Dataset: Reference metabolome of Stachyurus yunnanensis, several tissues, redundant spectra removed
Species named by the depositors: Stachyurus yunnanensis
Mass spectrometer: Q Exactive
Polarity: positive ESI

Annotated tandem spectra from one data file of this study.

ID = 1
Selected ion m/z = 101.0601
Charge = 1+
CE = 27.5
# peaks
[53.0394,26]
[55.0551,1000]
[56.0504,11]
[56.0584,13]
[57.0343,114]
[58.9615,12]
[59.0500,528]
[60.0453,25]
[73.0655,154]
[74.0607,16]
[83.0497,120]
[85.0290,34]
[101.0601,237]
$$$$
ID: C5H9O2+; most likely C5H8O2 as [M+H]+. No structure assigned. (p = 0.94).
Peaks: 55.0551 C4H7+ loss of CH2O2; 57.0343 C3H5O+ loss of C2H4O; 59.0500 C3H7O+ loss of C2H2O; 73.0655 C4H9O+ loss of CO; 83.0497 C5H7O+ loss of H2O; 101.0601 C5H9O2+ (precursor)
Structure candidates, most likely first: 5-valerolactone, O=C1CCCCO1 as [M+H]+ 36%; 4-Hydroxyisovaleric acid, CC(CO)CC(=O)O as [M+H-H2O]+ 4%; Gamma-Valerolactone, CC1CCC(=O)O1 as [M+H]+ 3%; none of these 57%

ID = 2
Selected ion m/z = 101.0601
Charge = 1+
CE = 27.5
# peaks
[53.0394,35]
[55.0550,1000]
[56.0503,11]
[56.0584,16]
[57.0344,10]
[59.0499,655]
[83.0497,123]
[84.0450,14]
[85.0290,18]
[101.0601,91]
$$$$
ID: C5H9O2+; most likely C5H8O2 as [M+H]+. No structure assigned. (p = 0.99).
Peaks: 55.0550 C4H7+ loss of CH2O2; 59.0499 C3H7O+ loss of C2H2O; 83.0497 C5H7O+ loss of H2O; 101.0601 C5H9O2+ (precursor)
Structure candidates for C5H8O2 [M+H]+, most likely first: 5-valerolactone, O=C1CCCCO1 44%; Gamma-Valerolactone, CC1CCC(=O)O1 5%; none of these 51%

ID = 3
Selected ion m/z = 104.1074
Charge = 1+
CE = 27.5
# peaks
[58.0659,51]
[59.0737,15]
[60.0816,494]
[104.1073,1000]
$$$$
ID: [M]+ of C5H14NO: Choline, C[N+](C)(C)CCO. Class: Organonitrogen compounds. (p = 0.93).
Peaks: 58.0659 C3H8N+ dimethyliminium; 60.0816 C3H10N+ protonated trimethylamine; 104.1073 C5H14NO+ (precursor)
Structure candidates for C5H14NO [M]+, most likely first: Choline, C[N+](C)(C)CCO 93%; none of these 7%

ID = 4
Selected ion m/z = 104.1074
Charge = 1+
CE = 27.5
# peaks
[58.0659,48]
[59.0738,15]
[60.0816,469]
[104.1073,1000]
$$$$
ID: [M]+ of C5H14NO: Choline, C[N+](C)(C)CCO. Class: Organonitrogen compounds. (p = 0.93).
Peaks: 58.0659 C3H8N+ dimethyliminium; 60.0816 C3H10N+ protonated trimethylamine; 104.1073 C5H14NO+ (precursor)
Structure candidates for C5H14NO [M]+, most likely first: Choline, C[N+](C)(C)CCO 93%; none of these 7%

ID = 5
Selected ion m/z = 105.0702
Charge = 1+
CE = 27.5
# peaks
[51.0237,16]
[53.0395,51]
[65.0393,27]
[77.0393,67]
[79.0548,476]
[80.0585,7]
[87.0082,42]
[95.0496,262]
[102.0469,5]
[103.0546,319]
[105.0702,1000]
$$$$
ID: Ion formula C8H9+; adduct and structure open. (p = 1.00).
Peaks: 53.0395 C4H5+ loss of C4H4; 65.0393 C5H5+ loss of C3H4; 77.0393 C6H5+ loss of C2H4; 79.0548 C6H7+ loss of C2H2; 105.0702 C8H9+ (precursor)

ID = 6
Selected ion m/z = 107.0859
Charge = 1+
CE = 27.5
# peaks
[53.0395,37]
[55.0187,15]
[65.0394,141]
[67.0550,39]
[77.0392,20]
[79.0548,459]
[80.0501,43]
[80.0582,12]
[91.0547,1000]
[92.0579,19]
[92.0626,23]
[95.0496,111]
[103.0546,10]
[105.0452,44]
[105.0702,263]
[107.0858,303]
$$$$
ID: Ion formula C8H11+; adduct and structure open. (p = 1.00).
Peaks: 65.0394 C5H5+ loss of C3H6; 79.0548 C6H7+ loss of C2H4; 91.0547 C7H7+ loss of CH4; 107.0858 C8H11+ (precursor)
Structure candidates for C8H12O [M+H-H2O]+, most likely first: 2,5-dimethylcyclohexa-2,4-dien-1-ol, CC1=CC=C(C)C(O)C1 7%; 1,5-dimethylcyclohexa-2,4-dien-1-ol, CC1=CC=CC(C)(O)C1 6%; 1,4-dimethylcyclohexa-2,4-dien-1-ol, CC1=CCC(C)(O)C=C1 5%; none of these 82%

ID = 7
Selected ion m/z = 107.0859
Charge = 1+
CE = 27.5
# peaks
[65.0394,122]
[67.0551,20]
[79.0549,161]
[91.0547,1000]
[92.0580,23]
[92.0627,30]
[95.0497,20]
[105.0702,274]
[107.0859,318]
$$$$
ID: Ion formula C8H11+; adduct and structure open. (p = 1.00).
Peaks: 65.0394 C5H5+ loss of C3H6; 79.0549 C6H7+ loss of C2H4; 91.0547 C7H7+ loss of CH4; 107.0859 C8H11+ (precursor)
Structure candidates for C8H12O [M+H-H2O]+, most likely first: 2,5-dimethylcyclohexa-2,4-dien-1-ol, CC1=CC=C(C)C(O)C1 7%; 1,5-dimethylcyclohexa-2,4-dien-1-ol, CC1=CC=CC(C)(O)C1 6%; 1,4-dimethylcyclohexa-2,4-dien-1-ol, CC1=CCC(C)(O)C=C1 5%; none of these 82%

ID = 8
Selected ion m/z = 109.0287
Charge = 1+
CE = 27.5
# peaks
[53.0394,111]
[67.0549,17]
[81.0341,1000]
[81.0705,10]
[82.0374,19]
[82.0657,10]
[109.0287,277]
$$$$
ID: Ion formula C6H5O2+; adduct and structure open. (p = 1.00).
Peaks: 53.0394 C4H5+ loss of C2O2; 81.0341 C5H5O+ loss of CO; 109.0287 C6H5O2+ (precursor)
Structure candidates, most likely first: 5-Hydroxymethyl-2-furancarboxaldehyde, O=Cc1ccc(CO)o1 as [M+H-H2O]+ 7%; 1,4-benzoquinone, O=C1C=CC(=O)C=C1 as [M+H]+ 6%; O=CC1=CC=C1C=O as [M+H]+ (in silico) 3%; none of these 84%

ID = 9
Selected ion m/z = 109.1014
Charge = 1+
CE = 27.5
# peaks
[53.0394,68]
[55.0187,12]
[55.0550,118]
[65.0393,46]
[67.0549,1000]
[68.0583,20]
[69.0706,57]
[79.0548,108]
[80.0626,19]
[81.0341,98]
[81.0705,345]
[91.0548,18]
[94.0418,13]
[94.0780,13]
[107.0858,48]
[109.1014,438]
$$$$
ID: Ion formula C8H13+; adduct and structure open. (p = 1.00).
Peaks: 53.0394 C4H5+ loss of C4H8; 55.0550 C4H7+ loss of C4H6; 65.0393 C5H5+ loss of C3H8; 67.0549 C5H7+ loss of C3H6; 69.0706 C5H9+ loss of C3H4; 79.0548 C6H7+ loss of C2H6; 81.0705 C6H9+ loss of C2H4; 109.1014 C8H13+ (precursor)

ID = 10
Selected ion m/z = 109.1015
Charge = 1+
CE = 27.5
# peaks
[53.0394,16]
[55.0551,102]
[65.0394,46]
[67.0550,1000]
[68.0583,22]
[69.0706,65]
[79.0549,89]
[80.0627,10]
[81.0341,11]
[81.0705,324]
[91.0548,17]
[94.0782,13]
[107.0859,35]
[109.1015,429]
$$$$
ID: Ion formula C8H13+; adduct and structure open. (p = 1.00).
Peaks: 55.0551 C4H7+ loss of C4H6; 65.0394 C5H5+ loss of C3H8; 67.0550 C5H7+ loss of C3H6; 69.0706 C5H9+ loss of C3H4; 79.0549 C6H7+ loss of C2H6; 81.0705 C6H9+ loss of C2H4; 109.1015 C8H13+ (precursor)

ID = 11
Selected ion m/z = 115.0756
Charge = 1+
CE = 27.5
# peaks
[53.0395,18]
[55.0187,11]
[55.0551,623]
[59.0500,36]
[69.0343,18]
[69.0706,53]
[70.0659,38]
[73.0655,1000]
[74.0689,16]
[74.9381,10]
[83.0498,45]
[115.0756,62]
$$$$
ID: Ion formula C6H11O2+; adduct and structure open. (p = 1.00).
Peaks: 55.0551 C4H7+ loss of C2H4O2; 69.0706 C5H9+ loss of CH2O2; 73.0655 C4H9O+ loss of C2H2O; 83.0498 C5H7O+ loss of CH4O; 115.0756 C6H11O2+ (precursor)

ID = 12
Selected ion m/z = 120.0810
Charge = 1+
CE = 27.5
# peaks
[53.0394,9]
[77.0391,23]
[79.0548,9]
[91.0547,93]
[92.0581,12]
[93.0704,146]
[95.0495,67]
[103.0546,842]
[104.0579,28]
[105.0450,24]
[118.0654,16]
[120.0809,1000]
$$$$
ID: Ion formula C8H10N+; adduct and structure open. (p = 1.00).
Peaks: 91.0547 C7H7+ loss of CH3N; 93.0704 C7H9+ loss of HCN; 103.0546 C8H7+ loss of NH3; 120.0809 C8H10N+ (precursor)

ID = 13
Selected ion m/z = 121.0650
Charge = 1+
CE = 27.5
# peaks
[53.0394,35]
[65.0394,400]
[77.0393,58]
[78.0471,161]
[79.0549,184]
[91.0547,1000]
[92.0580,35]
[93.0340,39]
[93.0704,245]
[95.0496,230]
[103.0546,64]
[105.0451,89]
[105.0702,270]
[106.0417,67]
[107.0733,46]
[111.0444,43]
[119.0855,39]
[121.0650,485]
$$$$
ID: Ion formula C8H9O+; adduct and structure open. Class: Benzene and substituted derivatives. (p = 1.00).
Peaks: 65.0394 C5H5+ loss of C3H4O; 77.0393 C6H5+ loss of C2H4O; 78.0471 C6H6+•; 79.0549 C6H7+ loss of C2H2O; 91.0547 C7H7+ loss of CH2O; 93.0704 C7H9+ loss of CO; 95.0496 C6H7O+ loss of C2H2; 103.0546 C8H7+ loss of H2O; 121.0650 C8H9O+ (precursor)

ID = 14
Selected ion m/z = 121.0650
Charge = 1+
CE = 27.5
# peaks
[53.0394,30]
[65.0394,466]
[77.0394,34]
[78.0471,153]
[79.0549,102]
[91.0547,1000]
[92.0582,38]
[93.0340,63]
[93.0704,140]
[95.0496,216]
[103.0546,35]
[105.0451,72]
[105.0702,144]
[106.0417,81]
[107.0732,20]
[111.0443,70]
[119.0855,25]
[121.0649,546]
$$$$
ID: Ion formula C8H9O+; adduct and structure open. (p = 1.00).
Peaks: 65.0394 C5H5+ loss of C3H4O; 78.0471 C6H6+•; 79.0549 C6H7+ loss of C2H2O; 91.0547 C7H7+ loss of CH2O; 93.0340 C6H5O+ loss of C2H4; 93.0704 C7H9+ loss of CO; 95.0496 C6H7O+ loss of C2H2; 121.0649 C8H9O+ (precursor)

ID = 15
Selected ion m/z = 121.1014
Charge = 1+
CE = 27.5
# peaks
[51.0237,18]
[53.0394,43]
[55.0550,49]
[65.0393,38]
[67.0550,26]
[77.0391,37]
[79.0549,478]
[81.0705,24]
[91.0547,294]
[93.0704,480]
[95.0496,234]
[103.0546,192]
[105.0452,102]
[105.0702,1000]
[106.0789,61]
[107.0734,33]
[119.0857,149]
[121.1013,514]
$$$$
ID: Ion formula C9H13+; adduct and structure open. Class: Benzene and substituted derivatives. (p = 1.00).
Peaks: 53.0394 C4H5+ loss of C5H8; 55.0550 C4H7+ loss of C5H6; 79.0549 C6H7+ loss of C3H6; 91.0547 C7H7+ loss of C2H6; 93.0704 C7H9+ loss of C2H4; 105.0702 C8H9+ loss of CH4; 121.1013 C9H13+ (precursor)

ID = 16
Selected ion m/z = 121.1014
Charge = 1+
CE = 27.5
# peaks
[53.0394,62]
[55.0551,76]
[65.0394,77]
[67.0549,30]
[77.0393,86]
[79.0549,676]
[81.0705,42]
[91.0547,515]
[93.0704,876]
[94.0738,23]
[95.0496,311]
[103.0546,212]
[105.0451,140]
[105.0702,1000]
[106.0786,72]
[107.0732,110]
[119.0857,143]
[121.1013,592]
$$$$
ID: Ion formula C9H13+; adduct and structure open. (p = 1.00).
Peaks: 53.0394 C4H5+ loss of C5H8; 55.0551 C4H7+ loss of C5H6; 65.0394 C5H5+ loss of C4H8; 77.0393 C6H5+ loss of C3H8; 79.0549 C6H7+ loss of C3H6; 81.0705 C6H9+ loss of C3H4; 91.0547 C7H7+ loss of C2H6; 93.0704 C7H9+ loss of C2H4; 105.0702 C8H9+ loss of CH4; 121.1013 C9H13+ (precursor)
Structure candidates for C9H14O [M+H-H2O]+, most likely first: cyclonona-2,6-dien-1-ol, OC1C=CCCC=CCC1 6%; nona-3,5,7-trien-2-ol, CC=CC=CC=CC(C)O 3%; none of these 91%

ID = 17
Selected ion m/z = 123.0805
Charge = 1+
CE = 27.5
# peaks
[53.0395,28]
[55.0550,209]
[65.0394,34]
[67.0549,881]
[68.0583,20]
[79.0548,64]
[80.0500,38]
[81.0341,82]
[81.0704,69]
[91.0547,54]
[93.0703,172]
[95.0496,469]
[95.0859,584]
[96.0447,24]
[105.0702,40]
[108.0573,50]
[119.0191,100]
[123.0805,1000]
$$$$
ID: Ion formula C8H11O+; adduct and structure open. (p = 1.00).
Peaks: 55.0550 C4H7+ loss of C4H4O; 67.0549 C5H7+ loss of C3H4O; 79.0548 C6H7+ loss of C2H4O; 81.0341 C5H5O+ loss of C3H6; 81.0704 C6H9+ loss of C2H2O; 91.0547 C7H7+ loss of CH4O; 93.0703 C7H9+ loss of CH2O; 95.0496 C6H7O+ loss of C2H4; 95.0859 C7H11+ loss of CO; 105.0702 C8H9+ loss of H2O; 123.0805 C8H11O+ (precursor)

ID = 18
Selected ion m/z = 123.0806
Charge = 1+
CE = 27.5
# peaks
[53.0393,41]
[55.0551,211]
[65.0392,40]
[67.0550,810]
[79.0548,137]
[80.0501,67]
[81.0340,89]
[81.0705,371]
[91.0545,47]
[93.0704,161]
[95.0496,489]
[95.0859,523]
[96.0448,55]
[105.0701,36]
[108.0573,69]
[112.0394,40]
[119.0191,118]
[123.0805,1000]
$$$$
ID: C8H11O+; most likely C8H10O as [M+H]+. No structure assigned. (p = 0.73).
Peaks: 53.0393 C4H5+ loss of C4H6O; 55.0551 C4H7+ loss of C4H4O; 65.0392 C5H5+ loss of C3H6O; 67.0550 C5H7+ loss of C3H4O; 79.0548 C6H7+ loss of C2H4O; 81.0340 C5H5O+ loss of C3H6; 81.0705 C6H9+ loss of C2H2O; 91.0545 C7H7+ loss of CH4O; 93.0704 C7H9+ loss of CH2O; 95.0496 C6H7O+ loss of C2H4; 95.0859 C7H11+ loss of CO; 105.0701 C8H9+ loss of H2O; 123.0805 C8H11O+ (precursor)

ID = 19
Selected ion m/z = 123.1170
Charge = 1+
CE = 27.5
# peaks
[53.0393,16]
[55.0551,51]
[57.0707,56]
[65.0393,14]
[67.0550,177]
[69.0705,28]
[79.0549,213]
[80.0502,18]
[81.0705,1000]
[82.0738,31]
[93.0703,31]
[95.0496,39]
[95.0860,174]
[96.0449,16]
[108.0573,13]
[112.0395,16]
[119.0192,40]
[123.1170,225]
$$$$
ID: Ion formula C9H15+; adduct and structure open. (p = 1.00).
Peaks: 55.0551 C4H7+ loss of C5H8; 57.0707 C4H9+ loss of C5H6; 67.0550 C5H7+ loss of C4H8; 79.0549 C6H7+ loss of C3H8; 81.0705 C6H9+ loss of C3H6; 95.0860 C7H11+ loss of C2H4; 123.1170 C9H15+ (precursor)

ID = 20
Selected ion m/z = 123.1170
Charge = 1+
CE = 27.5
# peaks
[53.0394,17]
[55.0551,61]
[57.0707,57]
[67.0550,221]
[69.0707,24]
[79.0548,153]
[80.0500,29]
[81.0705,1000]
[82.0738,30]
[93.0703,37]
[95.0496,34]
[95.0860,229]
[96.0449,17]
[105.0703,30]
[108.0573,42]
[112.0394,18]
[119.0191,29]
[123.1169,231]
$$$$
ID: Ion formula C9H15+; adduct and structure open. (p = 1.00).
Peaks: 55.0551 C4H7+ loss of C5H8; 57.0707 C4H9+ loss of C5H6; 67.0550 C5H7+ loss of C4H8; 79.0548 C6H7+ loss of C3H8; 81.0705 C6H9+ loss of C3H6; 95.0860 C7H11+ loss of C2H4; 123.1169 C9H15+ (precursor)

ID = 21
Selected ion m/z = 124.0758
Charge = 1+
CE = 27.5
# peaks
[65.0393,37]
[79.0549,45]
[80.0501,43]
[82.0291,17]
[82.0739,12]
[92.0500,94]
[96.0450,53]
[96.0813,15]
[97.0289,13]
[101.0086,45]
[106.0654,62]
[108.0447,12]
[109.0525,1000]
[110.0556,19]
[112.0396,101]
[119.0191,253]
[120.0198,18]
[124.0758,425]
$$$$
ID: C7H10NO+; most likely C7H9NO as [M+H]+. No structure assigned. (p = 0.98).
Peaks: 79.0549 C6H7+ loss of CH3NO; 80.0501 C5H6N+ loss of C2H4O; 92.0500 C6H6N+ loss of CH4O; 96.0450 C5H6NO+ loss of C2H4; 106.0654 C7H8N+ loss of H2O; 109.0525 C6H7NO+•; 124.0758 C7H10NO+ (precursor)
Structure candidates for C7H9NO [M+H]+, most likely first: o-Anisidine, COc1ccccc1N 22%; none of these 78%

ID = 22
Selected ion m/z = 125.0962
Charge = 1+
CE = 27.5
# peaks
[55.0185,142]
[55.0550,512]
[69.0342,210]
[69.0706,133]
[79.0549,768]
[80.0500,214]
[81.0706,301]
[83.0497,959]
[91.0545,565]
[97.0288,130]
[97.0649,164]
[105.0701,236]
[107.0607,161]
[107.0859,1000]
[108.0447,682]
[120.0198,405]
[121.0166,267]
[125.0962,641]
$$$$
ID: Ion formula C8H13O+; adduct and structure open. (p = 1.00).
Peaks: 55.0185 C3H3O+ loss of C5H10; 55.0550 C4H7+ loss of C4H6O; 69.0342 C4H5O+ loss of C4H8; 69.0706 C5H9+ loss of C3H4O; 79.0549 C6H7+ loss of C2H6O; 81.0706 C6H9+ loss of C2H4O; 83.0497 C5H7O+ loss of C3H6; 91.0545 C7H7+ loss of CH6O; 97.0649 C6H9O+ loss of C2H4; 107.0859 C8H11+ loss of H2O; 125.0962 C8H13O+ (precursor)

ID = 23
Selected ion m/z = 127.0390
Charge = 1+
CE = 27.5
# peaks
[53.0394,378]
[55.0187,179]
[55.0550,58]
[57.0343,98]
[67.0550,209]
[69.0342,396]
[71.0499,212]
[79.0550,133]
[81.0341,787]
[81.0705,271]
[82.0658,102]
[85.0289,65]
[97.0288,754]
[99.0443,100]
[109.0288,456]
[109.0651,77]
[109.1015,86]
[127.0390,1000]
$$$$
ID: Ion formula C6H7O3+; adduct and structure open. (p = 1.00).
Peaks: 53.0394 C4H5+ loss of C2H2O3; 55.0187 C3H3O+ loss of C3H4O2; 55.0550 C4H7+ loss of C2O3; 57.0343 C3H5O+ loss of C3H2O2; 69.0342 C4H5O+ loss of C2H2O2; 71.0499 C4H7O+ loss of C2O2; 81.0341 C5H5O+ loss of CH2O2; 85.0289 C4H5O2+ loss of C2H2O; 97.0288 C5H5O2+ loss of CH2O; 99.0443 C5H7O2+ loss of CO; 109.0288 C6H5O2+ loss of H2O; 127.0390 C6H7O3+ (precursor)

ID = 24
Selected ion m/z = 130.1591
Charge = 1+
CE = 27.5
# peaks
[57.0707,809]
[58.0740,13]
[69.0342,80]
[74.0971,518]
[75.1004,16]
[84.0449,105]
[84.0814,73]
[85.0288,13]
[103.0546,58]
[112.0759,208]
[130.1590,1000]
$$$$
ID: Ion formula C8H20N+; adduct and structure open. Class: Organonitrogen compounds. (p = 0.99).
Peaks: 57.0707 C4H9+ loss of C4H11N; 74.0971 C4H12N+ loss of C4H8; 130.1590 C8H20N+ (precursor)

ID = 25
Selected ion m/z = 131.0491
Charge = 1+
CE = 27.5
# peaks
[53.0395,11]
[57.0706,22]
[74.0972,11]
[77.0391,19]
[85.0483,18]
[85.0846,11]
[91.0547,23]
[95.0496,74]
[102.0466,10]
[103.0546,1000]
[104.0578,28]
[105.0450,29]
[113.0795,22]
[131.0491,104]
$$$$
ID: Ion formula C9H7O+; adduct and structure open. (p = 1.00).
Peaks: 103.0546 C8H7+ loss of CO; 131.0491 C9H7O+ (precursor)
Structure candidates for C9H8O2 [M+H-H2O]+, most likely first: Cinnamic acid, O=C(O)C=Cc1ccccc1 30%; none of these 70%

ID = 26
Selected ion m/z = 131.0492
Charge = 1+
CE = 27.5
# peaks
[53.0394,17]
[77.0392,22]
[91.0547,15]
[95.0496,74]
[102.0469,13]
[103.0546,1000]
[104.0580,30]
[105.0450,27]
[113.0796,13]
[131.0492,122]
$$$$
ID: Ion formula C9H7O+; adduct and structure open. (p = 1.00).
Peaks: 103.0546 C8H7+ loss of CO; 131.0492 C9H7O+ (precursor)

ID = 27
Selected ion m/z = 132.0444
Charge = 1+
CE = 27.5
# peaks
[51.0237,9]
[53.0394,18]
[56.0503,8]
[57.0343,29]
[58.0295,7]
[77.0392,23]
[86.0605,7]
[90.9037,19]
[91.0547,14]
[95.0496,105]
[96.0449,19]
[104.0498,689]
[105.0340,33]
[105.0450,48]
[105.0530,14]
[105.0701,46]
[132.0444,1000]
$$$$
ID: Ion formula C8H6NO+; adduct and structure open. (p = 1.00).
Peaks: 104.0498 C7H6N+ loss of CO; 105.0340 C7H5O+ loss of HCN; 132.0444 C8H6NO+ (precursor)

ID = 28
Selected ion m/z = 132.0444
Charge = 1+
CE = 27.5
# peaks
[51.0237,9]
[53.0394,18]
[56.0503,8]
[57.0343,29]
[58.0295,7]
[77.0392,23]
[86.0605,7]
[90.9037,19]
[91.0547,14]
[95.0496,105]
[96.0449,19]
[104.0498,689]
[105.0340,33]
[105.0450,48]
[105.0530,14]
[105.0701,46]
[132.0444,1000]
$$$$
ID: Ion formula C8H6NO+; adduct and structure open. (p = 1.00).
Peaks: 104.0498 C7H6N+ loss of CO; 105.0340 C7H5O+ loss of HCN; 132.0444 C8H6NO+ (precursor)

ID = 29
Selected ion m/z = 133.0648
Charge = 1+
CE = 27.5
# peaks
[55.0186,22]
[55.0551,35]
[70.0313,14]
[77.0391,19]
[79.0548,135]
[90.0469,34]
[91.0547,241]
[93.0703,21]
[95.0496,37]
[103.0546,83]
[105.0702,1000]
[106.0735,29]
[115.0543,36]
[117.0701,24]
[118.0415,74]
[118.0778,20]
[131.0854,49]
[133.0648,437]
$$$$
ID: C9H9O+; most likely C9H8O as [M+H]+. No structure assigned. (p = 0.73).
Peaks: 79.0548 C6H7+ loss of C3H2O; 91.0547 C7H7+ loss of C2H2O; 103.0546 C8H7+ loss of CH2O; 105.0702 C8H9+ loss of CO; 133.0648 C9H9O+ (precursor)
Structure candidates for C9H8O [M+H]+, most likely first: 6-methyl-1-benzofuran, Cc1ccc2ccoc2c1 4%; 4-Methylbenzofuran, Cc1cccc2occc12 3%; 5-methyl-1-benzofuran, Cc1ccc2occc2c1 3%; none of these 90%
